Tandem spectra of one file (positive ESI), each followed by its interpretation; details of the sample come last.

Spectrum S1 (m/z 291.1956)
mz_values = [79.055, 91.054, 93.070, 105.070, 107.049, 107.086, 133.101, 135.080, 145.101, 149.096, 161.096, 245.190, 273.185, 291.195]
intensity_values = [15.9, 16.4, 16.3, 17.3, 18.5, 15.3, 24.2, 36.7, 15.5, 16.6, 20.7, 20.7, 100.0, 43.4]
ann = ["C6H7+", "C7H7+", "C7H9+ (C11H18O3 lost)", "C8H9+ (C10H18O3 lost)", "C7H7O+ (C11H20O2 lost)", "C8H11+ (C10H16O3 lost)", "C10H13+ (C8H14O3 lost)", "C9H11O+ (C9H16O2 lost)", "C11H13+ (C7H14O3 lost)", "", "C11H13O+ (C7H14O2 lost)", "C17H25O+ (CH2O2 lost)", "C18H25O2+ (H2O lost)", "C18H27O3+ (precursor)"]
Call: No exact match. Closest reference: Prostaglandin A1, CCCCCC(O)C=CC1C=CC(=O)C1CCCCCCC(=O)O ([M+H-H2O]+ 319.2268), shifted by -28.0313 (-C2H4). Ion formula C18H27O3+. Treat the relationship as a lead only. RT = 4.0 min

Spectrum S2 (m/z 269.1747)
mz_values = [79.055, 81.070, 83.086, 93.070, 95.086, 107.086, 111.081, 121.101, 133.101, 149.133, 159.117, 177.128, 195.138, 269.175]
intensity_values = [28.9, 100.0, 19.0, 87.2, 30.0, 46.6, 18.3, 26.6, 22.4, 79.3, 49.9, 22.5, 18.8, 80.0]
ann = ["C6H7+ (C9H18O4 lost)", "C6H9+ (C9H16O4 lost)", "C6H11+ (C9H14O4 lost)", "C7H9+ (C8H16O4 lost)", "C7H11+ (C8H14O4 lost)", "C8H11+ (C7H14O4 lost)", "C7H11O+ (C8H14O3 lost)", "C9H13+ (C6H12O4 lost)", "C10H13+ (C5H12O4 lost)", "C11H17+ (C4H8O4 lost)", "C12H15+ (C3H10O4 lost)", "C12H17O+ (C3H8O3 lost)", "C12H19O2+ (C3H6O2 lost)", "C15H25O4+ (precursor)"]
Call: Ion formula C15H25O4+; adduct and structure open. RT = 3.7 min

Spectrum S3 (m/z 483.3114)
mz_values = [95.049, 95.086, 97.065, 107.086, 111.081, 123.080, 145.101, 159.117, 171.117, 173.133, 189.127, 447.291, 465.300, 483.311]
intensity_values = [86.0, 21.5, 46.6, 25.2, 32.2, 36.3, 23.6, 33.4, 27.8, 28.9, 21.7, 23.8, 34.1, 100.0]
ann = ["C6H7O+", "C7H11+", "C6H9O+", "C8H11+", "C7H11O+", "C8H11O+", "C11H13+", "C12H15+", "C13H15+", "C13H17+", "C13H17O+", "C30H39O3+ (2 H2O lost)", "C30H41O4+ (H2O lost)", "C30H43O5+ (precursor)"]
Call: Ion formula C30H43O5+; adduct and structure open. Likely class: Steroids and steroid derivatives. RT = 3.8 min

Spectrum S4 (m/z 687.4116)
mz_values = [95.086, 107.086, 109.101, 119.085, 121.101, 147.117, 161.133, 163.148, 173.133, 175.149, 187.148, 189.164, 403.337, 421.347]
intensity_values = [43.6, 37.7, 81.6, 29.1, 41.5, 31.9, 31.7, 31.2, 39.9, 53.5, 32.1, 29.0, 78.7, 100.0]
ann = ["C7H11+", "C8H11+", "C8H13+", "C9H11+", "C9H13+", "C11H15+", "C12H17+", "C12H19+", "C13H17+", "C13H19+", "C14H19+", "C14H21+", "C30H43+", "C30H45O+"]
Call: Ion formula C39H59O10+; adduct and structure open. RT = 4.1 min

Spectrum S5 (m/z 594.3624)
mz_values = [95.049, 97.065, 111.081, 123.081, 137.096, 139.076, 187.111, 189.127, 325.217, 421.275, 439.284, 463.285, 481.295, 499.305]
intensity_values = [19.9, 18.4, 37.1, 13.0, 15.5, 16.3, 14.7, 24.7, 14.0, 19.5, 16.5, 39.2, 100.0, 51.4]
ann = ["C6H7O+", "C6H9O+", "C7H11O+", "C8H11O+", "C9H13O+", "C8H11O2+", "C13H15O+", "C13H17O+", "C22H29O2+", "", "", "C30H39O4+ (C2H13NO5 lost)", "C30H41O5+ (C2H11NO4 lost)", "C30H43O6+ (C2H9NO3 lost)"]
Call: C32H52NO9+; most likely C32H48O9 as [M+NH4]+. No structure assigned. Likely class: Steroids and steroid derivatives. RT = 4.4 min.
Possible structures for C32H48O9 [M+NH4]+ (probability): CC(=O)OC(C)(C)C=CC(=O)C(C)(O)C1C(O)CC2(C)C3C(O)C=C4C(CC(O)C(O)C4(C)C)C3(C)C(=O)CC12C (41%); CC(=O)OC1C(O)C(C(C)(O)C(=O)C=CC(C)(C)O)C2(C)CC(=O)C3(C)C4CC(O)C(O)C(C)(C)C4=CCC3C12C (4%); something else (55%)

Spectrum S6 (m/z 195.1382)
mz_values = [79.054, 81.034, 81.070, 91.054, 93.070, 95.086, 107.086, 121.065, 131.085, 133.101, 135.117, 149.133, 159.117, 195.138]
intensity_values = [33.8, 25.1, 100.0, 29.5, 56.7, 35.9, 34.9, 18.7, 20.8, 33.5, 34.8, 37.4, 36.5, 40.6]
ann = ["C6H7+ (C6H12O2 lost)", "C5H5O+ (C7H14O lost)", "C6H9+ (C6H10O2 lost)", "C7H7+ (C5H12O2 lost)", "C7H9+ (C5H10O2 lost)", "C7H11+ (C5H8O2 lost)", "C8H11+ (C4H8O2 lost)", "C8H9O+ (C4H10O lost)", "C10H11+ (C2H8O2 lost)", "C10H13+ (C2H6O2 lost)", "C10H15+ (C2H4O2 lost)", "C11H17+ (CH2O2 lost)", "C12H15+ (2 H2O lost)", "C12H19O2+ (precursor)"]
Call: Ion formula C12H19O2+; adduct and structure open. RT = 4.0 min

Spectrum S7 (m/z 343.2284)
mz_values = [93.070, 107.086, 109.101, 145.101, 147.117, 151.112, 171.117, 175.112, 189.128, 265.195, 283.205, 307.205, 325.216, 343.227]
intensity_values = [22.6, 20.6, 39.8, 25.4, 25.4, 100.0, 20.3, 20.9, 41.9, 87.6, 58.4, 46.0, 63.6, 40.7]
ann = ["C7H9+", "C8H11+", "C8H13+", "C11H13+ (C11H18O3 lost)", "C11H15+ (C11H16O3 lost)", "C10H15O+ (C12H16O2 lost)", "C13H15+ (C9H16O3 lost)", "C12H15O+ (C10H16O2 lost)", "C13H17O+ (C9H14O2 lost)", "C20H25+ (C2H6O3 lost)", "C20H27O+ (C2H4O2 lost)", "C22H27O+ (2 H2O lost)", "C22H29O2+ (H2O lost)", "C22H31O3+ (precursor)"]
Call: Ion formula C22H31O3+; adduct and structure open. RT = 4.4 min.
Possible structures (probability): CC(=O)C1(O)CCC2C3=CC(C)=C4CC(=O)CCC4(C)C3CCC21C as [M+H]+ (20%); 1-beta-hydroxymedroxyprogesterone, CC(=O)C1(O)CCC2C3CC(C)C4=CC(=O)CC(O)C4(C)C3CCC21C as [M+H-H2O]+ (6%); CC(=O)C1(O)CCC2C3C=CC4=CC(=O)C(C)CC4(C)C3CCC21C as [M+H]+ (6%); something else (68%)

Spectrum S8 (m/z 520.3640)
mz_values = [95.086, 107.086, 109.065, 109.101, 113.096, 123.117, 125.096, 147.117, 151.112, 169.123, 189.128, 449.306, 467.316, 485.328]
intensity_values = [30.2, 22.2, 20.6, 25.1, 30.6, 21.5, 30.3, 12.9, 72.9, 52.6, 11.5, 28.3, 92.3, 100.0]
ann = ["C7H11+", "C8H11+", "C7H9O+", "C8H13+", "C7H13O+", "C9H15+", "C8H13O+", "C11H15+", "C10H15O+", "C10H17O2+", "C13H17O+", "C30H41O3+ (H9NO3 lost)", "C30H43O4+ (2 H2O + NH3 lost)", "C30H45O5+ (H2O + NH3 lost)"]
Call: Ion formula C30H50NO6+; adduct and structure open. RT = 4.7 min

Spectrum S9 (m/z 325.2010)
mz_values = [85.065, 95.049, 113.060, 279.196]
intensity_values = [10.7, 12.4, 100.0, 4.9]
ann = ["C5H9O+", "C6H7O+", "C6H9O2+", "C17H27O3+ (CH2O2 lost)"]
Call: Ion formula probably C18H29O5+. RT = 4.1 min

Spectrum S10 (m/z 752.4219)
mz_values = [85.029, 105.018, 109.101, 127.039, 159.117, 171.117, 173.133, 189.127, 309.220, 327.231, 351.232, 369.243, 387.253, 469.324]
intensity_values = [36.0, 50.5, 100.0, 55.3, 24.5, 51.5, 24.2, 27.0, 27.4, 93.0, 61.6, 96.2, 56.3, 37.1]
ann = ["C4H5O2+", "C3H5O4+", "C8H13+", "C6H7O3+", "C12H15+", "C13H15+", "C13H17+", "C13H17O+", "C22H29O+", "C22H31O2+", "C24H31O2+", "C24H33O3+", "C24H35O4+", ""]
Call: Ion formula C39H62NO13+; adduct and structure open. RT = 4.2 min

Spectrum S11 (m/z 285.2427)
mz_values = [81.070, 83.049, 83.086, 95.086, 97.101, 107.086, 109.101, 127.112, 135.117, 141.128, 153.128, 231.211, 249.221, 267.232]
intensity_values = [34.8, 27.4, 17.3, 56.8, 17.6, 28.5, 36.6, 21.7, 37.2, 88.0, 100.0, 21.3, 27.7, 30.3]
ann = ["C6H9+", "C5H7O+", "C6H11+", "C7H11+ (C10H22O3 lost)", "C7H13+ (C10H20O3 lost)", "C8H11+ (C9H22O3 lost)", "C8H13+ (C9H20O3 lost)", "C8H15O+ (C9H18O2 lost)", "C10H15+ (C7H18O3 lost)", "C9H17O+ (C8H16O2 lost)", "C10H17O+ (C7H16O2 lost)", "C17H27+ (3 H2O lost)", "C17H29O+ (2 H2O lost)", "C17H31O2+ (H2O lost)"]
Call: Ion formula C17H33O3+; adduct and structure open. RT = 3.9 min

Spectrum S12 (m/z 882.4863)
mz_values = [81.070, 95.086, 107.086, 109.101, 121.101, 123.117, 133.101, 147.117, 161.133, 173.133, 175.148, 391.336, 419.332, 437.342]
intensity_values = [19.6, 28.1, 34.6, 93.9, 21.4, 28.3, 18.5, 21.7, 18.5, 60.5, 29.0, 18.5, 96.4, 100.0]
ann = ["C6H9+", "C7H11+", "C8H11+", "C8H13+", "C9H13+", "C9H15+", "C10H13+", "C11H15+", "C12H17+", "C13H17+", "C13H19+", "C29H43+", "C30H43O+", "C30H45O2+"]
Call: C45H72NO16+; most likely C45H68O16 as [M+NH4]+. No structure assigned. Likely class: Steroids and steroid derivatives. RT = 4.1 min

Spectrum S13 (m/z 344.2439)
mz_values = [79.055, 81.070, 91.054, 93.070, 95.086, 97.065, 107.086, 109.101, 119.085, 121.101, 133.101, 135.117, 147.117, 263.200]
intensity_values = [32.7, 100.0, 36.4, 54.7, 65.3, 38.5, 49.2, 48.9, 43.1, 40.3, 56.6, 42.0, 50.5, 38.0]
ann = ["C6H7+", "C6H9+", "C7H7+", "C7H9+", "C7H11+", "C6H9O+", "C8H11+", "C8H13+", "C9H11+", "C9H13+", "C10H13+", "C10H15+", "C11H15+ (C7H19NO5 lost)", ""]
Call: C18H34NO5+; most likely C18H30O5 as [M+NH4]+. No structure assigned. RT = 4.1 min

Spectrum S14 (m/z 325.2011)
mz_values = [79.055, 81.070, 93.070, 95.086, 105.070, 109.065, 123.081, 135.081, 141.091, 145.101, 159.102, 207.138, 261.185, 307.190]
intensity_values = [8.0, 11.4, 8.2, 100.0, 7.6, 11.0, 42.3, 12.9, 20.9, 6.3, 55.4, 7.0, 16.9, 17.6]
ann = ["C6H7+", "C6H9+", "C7H9+", "C7H11+", "C8H9+", "C7H9O+", "C8H11O+", "C9H11O+ (C9H18O4 lost)", "C8H13O2+ (C10H16O3 lost)", "C11H13+ (C7H16O5 lost)", "C8H15O3+ (C10H14O2 lost)", "C13H19O2+ (C5H10O3 lost)", "C17H25O2+ (CH2O2 + H2O lost)", "C18H27O4+ (H2O lost)"]
Call: Ion formula C18H29O5+; adduct and structure open. RT = 3.6 min

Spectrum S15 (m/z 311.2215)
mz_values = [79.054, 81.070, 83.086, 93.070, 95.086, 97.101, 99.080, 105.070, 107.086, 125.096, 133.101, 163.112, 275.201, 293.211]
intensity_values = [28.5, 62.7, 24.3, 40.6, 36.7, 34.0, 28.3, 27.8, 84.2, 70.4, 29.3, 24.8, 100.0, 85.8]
ann = ["C6H7+", "C6H9+", "C6H11+", "C7H9+", "C7H11+", "C7H13+", "C6H11O+", "C8H9+", "C8H11+", "C8H13O+ (C10H18O3 lost)", "C10H13+ (C8H18O4 lost)", "C11H15O+ (C7H16O3 lost)", "C18H27O2+ (2 H2O lost)", "C18H29O3+ (H2O lost)"]
Call: Ion formula C18H31O4+; adduct and structure open. Likely class: Fatty Acyls. RT = 3.9 min

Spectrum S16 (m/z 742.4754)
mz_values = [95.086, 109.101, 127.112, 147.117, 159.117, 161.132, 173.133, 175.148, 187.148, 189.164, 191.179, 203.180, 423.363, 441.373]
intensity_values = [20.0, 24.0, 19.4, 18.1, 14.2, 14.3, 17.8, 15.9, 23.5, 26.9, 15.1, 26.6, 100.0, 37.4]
ann = ["C7H11+", "C8H13+", "C8H15O+", "C11H15+", "C12H15+", "C12H17+", "C13H17+", "C13H19+", "C14H19+", "C14H21+", "C14H23+", "C15H23+", "C30H47O+", "C30H49O2+"]
Call: C39H68NO12+; most likely C39H64O12 as [M+NH4]+. No structure assigned. RT = 3.9 min

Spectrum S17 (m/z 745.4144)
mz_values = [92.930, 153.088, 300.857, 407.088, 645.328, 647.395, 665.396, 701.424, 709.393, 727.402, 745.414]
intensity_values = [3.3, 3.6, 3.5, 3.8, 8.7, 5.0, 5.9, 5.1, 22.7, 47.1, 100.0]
ann = ["", "C7H14NaO2+", "", "", "C33H50NaO11+ (C6H12O lost)", "", "", "C38H62NaO10+ (CO2 lost)", "", "C39H60NaO11+ (H2O lost)", "C39H62NaO12+ (precursor)"]
Call: C39H62NaO12+; most likely C39H62O12 as [M+Na]+. No structure assigned. RT = 4.1 min

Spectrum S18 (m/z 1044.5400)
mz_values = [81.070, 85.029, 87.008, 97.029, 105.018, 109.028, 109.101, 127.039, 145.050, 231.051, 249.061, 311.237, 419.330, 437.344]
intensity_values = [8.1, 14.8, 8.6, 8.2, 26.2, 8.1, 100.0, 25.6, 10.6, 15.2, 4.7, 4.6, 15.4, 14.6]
ann = ["C6H9+", "C4H5O2+", "C3H3O3+", "C5H5O2+", "C3H5O4+", "C6H5O2+", "C8H13+", "C6H7O3+", "C6H9O4+", "C9H11O7+", "C9H13O8+", "C22H31O+", "C30H43O+", ""]
Call: C51H82NO21+; most likely C51H78O21 as [M+NH4]+. No structure assigned. RT = 3.9 min

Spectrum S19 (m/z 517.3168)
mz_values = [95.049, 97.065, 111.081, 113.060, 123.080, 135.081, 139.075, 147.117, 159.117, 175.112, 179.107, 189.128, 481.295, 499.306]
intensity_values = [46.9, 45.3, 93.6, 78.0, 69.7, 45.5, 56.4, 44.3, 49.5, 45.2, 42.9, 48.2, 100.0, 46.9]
ann = ["C6H7O+", "C6H9O+", "C7H11O+", "C6H9O2+", "C8H11O+", "C9H11O+", "C8H11O2+", "C11H15+", "C12H15+", "C12H15O+", "C11H15O2+", "C13H17O+", "C30H41O5+ (2 H2O lost)", "C30H43O6+ (H2O lost)"]
Call: C30H45O7+; most likely C30H44O7 as [M+H]+. No structure assigned. Likely class: Steroids and steroid derivatives. RT = 3.7 min.
Possible structures for C30H44O7 [M+H]+ (probability): Cucurbitacin D, CC(C)(O)C=CC(=O)C(C)(O)C1C(O)CC2(C)C3CC=C4C(CC(O)C(=O)C4(C)C)C3(C)C(=O)CC12C (14%); something else (86%)

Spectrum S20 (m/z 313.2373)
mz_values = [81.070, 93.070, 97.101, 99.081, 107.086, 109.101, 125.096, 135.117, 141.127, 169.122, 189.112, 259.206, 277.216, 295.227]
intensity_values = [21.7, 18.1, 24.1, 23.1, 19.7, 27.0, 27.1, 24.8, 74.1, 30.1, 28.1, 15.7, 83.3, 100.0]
ann = ["C6H9+", "C7H9+", "C7H13+", "C6H11O+", "C8H11+", "C8H13+", "C8H13O+ (C10H20O3 lost)", "C10H15+ (C8H18O4 lost)", "", "C10H17O2+ (C8H16O2 lost)", "", "C18H27O+ (3 H2O lost)", "C18H29O2+ (2 H2O lost)", "C18H31O3+ (H2O lost)"]
Call: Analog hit: FA 18:2;O | [M+H]+ | delta +15.9949 | +O. Ion C18H33O4+, neutral C18H32O4. The formula is firmer than the structure. RT = 4.1 min

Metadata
Organism: Cucumis melo and Bacillus subtilis
Mass spectrometer: Q Exactive
Preparation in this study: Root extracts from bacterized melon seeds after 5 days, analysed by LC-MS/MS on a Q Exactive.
Setting: root position: inicio
Material: seed root
Time: 5 days
Project: Bacterized roots 3
